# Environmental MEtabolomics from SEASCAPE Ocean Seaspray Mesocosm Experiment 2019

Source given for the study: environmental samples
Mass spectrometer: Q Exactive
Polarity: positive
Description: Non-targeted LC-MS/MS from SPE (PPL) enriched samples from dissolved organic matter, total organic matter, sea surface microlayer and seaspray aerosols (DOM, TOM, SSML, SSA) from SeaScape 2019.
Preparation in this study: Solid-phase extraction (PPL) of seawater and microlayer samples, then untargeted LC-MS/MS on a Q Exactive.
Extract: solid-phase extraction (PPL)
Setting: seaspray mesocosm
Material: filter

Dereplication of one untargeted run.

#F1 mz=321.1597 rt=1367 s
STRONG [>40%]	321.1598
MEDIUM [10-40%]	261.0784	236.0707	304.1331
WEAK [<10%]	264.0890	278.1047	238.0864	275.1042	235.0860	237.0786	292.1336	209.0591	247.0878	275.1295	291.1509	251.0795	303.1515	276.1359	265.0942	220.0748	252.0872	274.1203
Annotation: The ion is C20H21N2O2+. Estimated probability 0.99.
Peaks: 209.0591: C14H9O2+; 220.0748: C15H10NO+; 235.0860: C15H11N2O+ (loss of C5H10O); 236.0707: C15H10NO2+ (loss of C5H11N); 237.0786: C15H11NO2+•; 238.0864: C15H12NO2+ (loss of C5H9N); 261.0784: C17H11NO2+•; 264.0890: C16H12N2O2+•; 275.1295: C19H17NO+•; 278.1047: C17H14N2O2+•; 304.1331: C20H18NO2+ (loss of NH3); 321.1598: precursor

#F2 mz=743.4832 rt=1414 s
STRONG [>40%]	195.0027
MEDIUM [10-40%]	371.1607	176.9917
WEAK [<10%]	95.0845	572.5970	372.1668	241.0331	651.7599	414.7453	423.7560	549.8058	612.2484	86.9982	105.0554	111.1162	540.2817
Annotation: Ion formula probably C38H73NaO10P+.
Peaks: 95.0845: C7H11+; 111.1162: C8H15+; 176.9917: C3H7NaO5P+; 195.0027: C3H9NaO6P+; 241.0331: C10H9O7+

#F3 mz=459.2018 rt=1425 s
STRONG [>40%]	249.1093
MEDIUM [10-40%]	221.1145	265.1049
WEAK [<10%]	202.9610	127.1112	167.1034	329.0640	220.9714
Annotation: Ion C20H36NaO8S+, likely [M+Na]+ of C20H36O8S; structure open. Estimated probability 0.95.
Peaks: 127.1112: C8H15O+; 167.1034: C8H16NaO2+; 202.9610: C4H4NaO6S+; 220.9714: C4H6NaO7S+; 221.1145: C11H18NaO3+; 249.1093: C12H18NaO4+; 265.1049: C12H18NaO5+

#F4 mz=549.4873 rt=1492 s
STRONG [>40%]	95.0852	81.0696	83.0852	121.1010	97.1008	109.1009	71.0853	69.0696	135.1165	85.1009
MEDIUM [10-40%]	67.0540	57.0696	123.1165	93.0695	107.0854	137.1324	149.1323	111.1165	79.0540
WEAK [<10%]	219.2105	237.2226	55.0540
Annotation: The ion is C35H65O4+. Class: Glycerolipids. Estimated probability 1.00.
Peaks: 55.0540: C4H7+; 57.0696: C4H9+; 67.0540: C5H7+; 69.0696: C5H9+; 71.0853: C5H11+; 79.0540: C6H7+; 81.0696: C6H9+; 83.0852: C6H11+; 85.1009: C6H13+; 93.0695: C7H9+; 95.0852: C7H11+; 97.1008: C7H13+; 107.0854: C8H11+; 109.1009: C8H13+; 111.1165: C8H15+; 121.1010: C9H13+; 123.1165: C9H15+; 135.1165: C10H15+; 137.1324: C10H17+; 149.1323: C11H17+; 219.2105: C16H27+
